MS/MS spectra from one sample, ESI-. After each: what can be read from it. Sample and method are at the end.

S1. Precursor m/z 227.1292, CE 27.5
57.0345  8 <C3H5O- (loss of C9H14O3)>
83.0505  10 <C5H7O- (loss of C7H12O3)>
85.0658  48 <C5H9O- (loss of C7H10O3)>
87.0454  8 <C4H7O2- (loss of C8H12O2)>
95.0503  4
97.0659  3
109.0660  14 <C7H9O- (loss of C5H10O3)>
111.0814  30 <C7H11O- (loss of C5H8O3)>
139.0766  4
153.1287  6 <C10H17O- (loss of C2H2O3)>
155.1444  15 <C10H19O- (loss of C2O3)>
163.1129  4
165.1284  100 <C11H17O- (loss of CH2O3)>
183.1385  14 <C11H19O2- (loss of CO2)>
209.1183  24 <C12H17O3- (loss of H2O)>
227.1293  46 <precursor>
Assignment: Composition C12H19O4-; not identified further. Confidence 1.00.

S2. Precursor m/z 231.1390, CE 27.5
59.0139  6 <C2H3O2- (loss of C13H16)>
121.0659  10 <C8H9O- (loss of C7H10O)>
146.0737  18 <C10H10O-•>
161.0973  100 <C11H13O- (loss of C4H6O)>
231.1389  22 <precursor>
Assignment: Composition C15H19O2-; not identified further. Confidence 1.00.

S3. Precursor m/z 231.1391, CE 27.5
59.0139  1
160.0526  1
173.0607  6 <C11H9O2- (loss of C4H10)>
187.0766  18 <C12H11O2- (loss of C3H8)>
188.0842  11 <C12H12O2-•>
189.0560  3
203.0714  6
215.1080  2 <C14H15O2- (loss of CH4)>
216.1157  9 <C14H16O2-•>
231.1392  100 <precursor>
Assignment: Composition C15H19O2-; not identified further. Likely class: Prenol lipids. Confidence 1.00.

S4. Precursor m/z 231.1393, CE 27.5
57.0345  27 <C3H5O- (loss of C12H14O)>
59.0139  4
111.0818  4 <C7H11O- (loss of C8H8O)>
120.0580  3
161.0973  100 <C11H13O- (loss of C4H6O)>
173.0970  19 <C12H13O- (loss of C3H6O)>
188.0842  14 <C12H12O2-•>
231.1394  40 <precursor>
Assignment: Composition C15H19O2-; not identified further. Confidence 1.00.

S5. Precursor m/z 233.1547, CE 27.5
85.0659  23 <C5H9O- (loss of C10H12O)>
120.0583  15 <C8H8O-•>
135.0817  100 <C9H11O- (loss of C6H10O)>
147.0816  8 <C10H11O- (loss of C5H10O)>
152.0479  7
233.1550  58 <precursor>
Assignment: Composition C15H21O2-; not identified further. Confidence 1.00.

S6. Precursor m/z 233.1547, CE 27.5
59.0138  9 <C2H3O2- (loss of C13H18)>
163.1130  4
175.1129  100 <C12H15O- (loss of C3H6O)>
233.1548  19 <precursor>
Assignment: Composition C15H21O2-; not identified further. Confidence 1.00.

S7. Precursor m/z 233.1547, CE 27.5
57.0345  2 <C3H5O- (loss of C12H16O)>
59.0138  10 <C2H3O2- (loss of C13H18)>
106.0424  1
107.0504  34 <C7H7O- (loss of C8H14O)>
121.0657  6 <C8H9O- (loss of C7H12O)>
133.0658  1
147.0821  2 <C10H11O- (loss of C5H10O)>
149.0608  19 <C9H9O2- (loss of C6H12)>
163.1122  1 <C11H15O- (loss of C4H6O)>
189.1292  1
215.1447  3 <C15H19O- (loss of H2O)>
217.1241  7 <C14H17O2- (loss of CH4)>
233.1549  100 <precursor>
Assignment: Composition C15H21O2-; not identified further. Confidence 1.00.

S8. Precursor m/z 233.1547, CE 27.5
57.0345  14 <C3H5O- (loss of C12H16O)>
120.0580  24 <C8H8O-•>
152.0482  7
163.1129  100 <C11H15O- (loss of C4H6O)>
175.1130  9 <C12H15O- (loss of C3H6O)>
233.1547  62 <precursor>
Assignment: Composition C15H21O2-; not identified further. Confidence 1.00.

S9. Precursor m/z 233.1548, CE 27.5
55.0189  6 <C3H3O- (loss of C12H18O)>
59.0139  5 <C2H3O2- (loss of C13H18)>
83.0505  4 <C5H7O- (loss of C10H14O)>
95.0500  4
107.0504  4 <C7H7O- (loss of C8H14O)>
120.0582  6
121.0660  31 <C8H9O- (loss of C7H12O)>
145.1029  6 <C11H13- (loss of C4H8O2)>
148.0898  3
162.1051  3
163.1130  100 <C11H15O- (loss of C4H6O)>
233.1546  11 <precursor>
Assignment: Composition C15H21O2-; not identified further. Confidence 1.00.

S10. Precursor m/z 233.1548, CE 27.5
59.0137  10 <C2H3O2- (loss of C13H18)>
147.0820  8 <C10H11O- (loss of C5H10O)>
161.0970  15 <C11H13O- (loss of C4H8O)>
163.1130  100 <C11H15O- (loss of C4H6O)>
233.1550  30 <precursor>
Assignment: Composition C15H21O2-; not identified further. Confidence 1.00.

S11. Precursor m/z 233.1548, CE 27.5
59.0138  21 <C2H3O2- (loss of C13H18)>
83.0502  4
107.0506  25 <C7H7O- (loss of C8H14O)>
107.0869  4 <C8H11- (loss of C7H10O2)>
108.0583  4
121.0663  11 <C8H9O- (loss of C7H12O)>
145.1024  11 <C11H13- (loss of C4H8O2)>
147.0814  4
148.0897  18 <C10H12O-•>
161.0973  6 <C11H13O- (loss of C4H8O)>
163.1128  100 <C11H15O- (loss of C4H6O)>
233.1551  12 <precursor>
Assignment: Composition C15H21O2-; not identified further. Confidence 1.00.

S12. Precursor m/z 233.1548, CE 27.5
57.0347  1
59.0139  20 <C2H3O2- (loss of C13H18)>
93.0345  3 <C6H5O- (loss of C9H16O)>
135.0818  1
163.0767  1 <C10H11O2- (loss of C5H10)>
163.1131  2 <C11H15O- (loss of C4H6O)>
171.0815  12 <C12H11O- (loss of C3H10O)>
173.0448  1
175.0763  1 <C11H11O2- (loss of C4H10)>
189.0930  5 <C12H13O2- (loss of C3H8)>
191.0717  2
215.1442  12 <C15H19O- (loss of H2O)>
217.1244  2 <C14H17O2- (loss of CH4)>
233.1548  100 <precursor>
Assignment: Composition C15H21O2-; not identified further. Confidence 1.00.

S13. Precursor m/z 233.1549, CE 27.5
57.9852  5
59.0139  100 <C2H3O2- (loss of C13H18)>
67.0189  5 <C4H3O- (loss of C11H18O)>
71.0140  6 <C3H3O2- (loss of C12H18)>
93.0346  7 <C6H5O- (loss of C9H16O)>
135.0813  15 <C9H11O- (loss of C6H10O)>
147.0827  5 <C10H11O- (loss of C5H10O)>
161.0975  5 <C11H13O- (loss of C4H8O)>
163.1133  81 <C11H15O- (loss of C4H6O)>
173.0459  7
233.1547  80 <precursor>
Assignment: Composition C15H21O2-; not identified further. Confidence 1.00.

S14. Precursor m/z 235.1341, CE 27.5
57.0346  49 <C3H5O- (loss of C11H14O2)>
59.0138  23 <C2H3O2- (loss of C12H16O)>
122.0374  55 <C7H6O2-•>
135.0453  33 <C8H7O2- (loss of C6H12O)>
149.0610  5 <C9H9O2- (loss of C5H10O)>
150.0689  13 <C9H10O2-•>
163.0764  5 <C10H11O2- (loss of C4H8O)>
164.0844  12 <C10H12O2-•>
165.0922  100 <C10H13O2- (loss of C4H6O)>
177.0924  32 <C11H13O2- (loss of C3H6O)>
178.1000  6
192.0797  28 <C11H12O3-•>
193.1237  15 <C12H17O2- (loss of C2H2O)>
217.1257  3
220.1106  10 <C13H16O3-•>
235.1342  32 <precursor>
Assignment: Ion C14H19O3-, likely [M-H]- of C14H20O3; structure open. Confidence 0.99.

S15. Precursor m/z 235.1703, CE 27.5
59.0138  22 <C2H3O2- (loss of C13H20)>
61.9883  4
98.8978  4
199.8523  6
235.1706  100 <precursor>
Assignment: Composition C15H23O2-; not identified further. Confidence 0.96.

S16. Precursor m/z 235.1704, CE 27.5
57.0349  4
59.0139  98 <C2H3O2- (loss of C13H20)>
61.9884  7
148.9390  4
149.0978  5 <C10H13O- (loss of C5H10O)>
163.1126  5 <C11H15O- (loss of C4H8O)>
175.1488  5 <C13H19- (loss of C2H4O2)>
191.1443  91 <C13H19O- (loss of C2H4O)>
207.9533  4
217.1596  57 <C15H21O- (loss of H2O)>
235.1709  100 <precursor>
Assignment: Composition C15H23O2-; not identified further. Confidence 1.00.

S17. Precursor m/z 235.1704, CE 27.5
57.0345  47 <C3H5O- (loss of C12H18O)>
59.0139  100 <C2H3O2- (loss of C13H20)>
62.9486  4
69.0347  8 <C4H5O- (loss of C11H18O)>
73.0295  16 <C3H5O2- (loss of C12H18)>
79.0209  5
83.0504  29 <C5H7O- (loss of C10H16O)>
97.0659  22 <C6H9O- (loss of C9H14O)>
100.8549  4
105.9567  4
139.1130  19 <C9H15O- (loss of C6H8O)>
155.1572  4
163.1133  5 <C11H15O- (loss of C4H8O)>
191.1440  30 <C13H19O- (loss of C2H4O)>
193.1599  85 <C13H21O- (loss of C2H2O)>
207.1390  5 <C13H19O2- (loss of C2H4)>
217.1599  34 <C15H21O- (loss of H2O)>
235.1700  56 <precursor>
Assignment: Composition C15H23O2-; not identified further. Confidence 1.00.

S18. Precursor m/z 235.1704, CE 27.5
59.0140  10 <C2H3O2- (loss of C13H20)>
123.0817  10 <C8H11O- (loss of C7H12O)>
149.0973  39 <C10H13O- (loss of C5H10O)>
165.1284  100 <C11H17O- (loss of C4H6O)>
235.1696  10 <precursor>
Assignment: Composition C15H23O2-; not identified further. Confidence 0.99.

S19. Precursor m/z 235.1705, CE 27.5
59.0139  4 <C2H3O2- (loss of C13H20)>
65.9103  1
71.0140  1 <C3H3O2- (loss of C12H20)>
92.9713  1
217.1603  1 <C15H21O- (loss of H2O)>
235.1706  100 <precursor>
Assignment: Composition C15H23O2-; not identified further. Confidence 1.00.

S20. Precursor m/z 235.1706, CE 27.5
59.0138  100 <C2H3O2- (loss of C13H20)>
163.1127  4
175.1491  7 <C13H19- (loss of C2H4O2)>
191.1443  80 <C13H19O- (loss of C2H4O)>
217.1599  45 <C15H21O- (loss of H2O)>
235.1705  93 <precursor>
Assignment: Composition C15H23O2-; not identified further. Confidence 1.00.

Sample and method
Study organism: Illicium henryi
MS platform: Q Exactive
Study: Reference metabolome of Illicium henryi, several tissues, redundant spectra removed
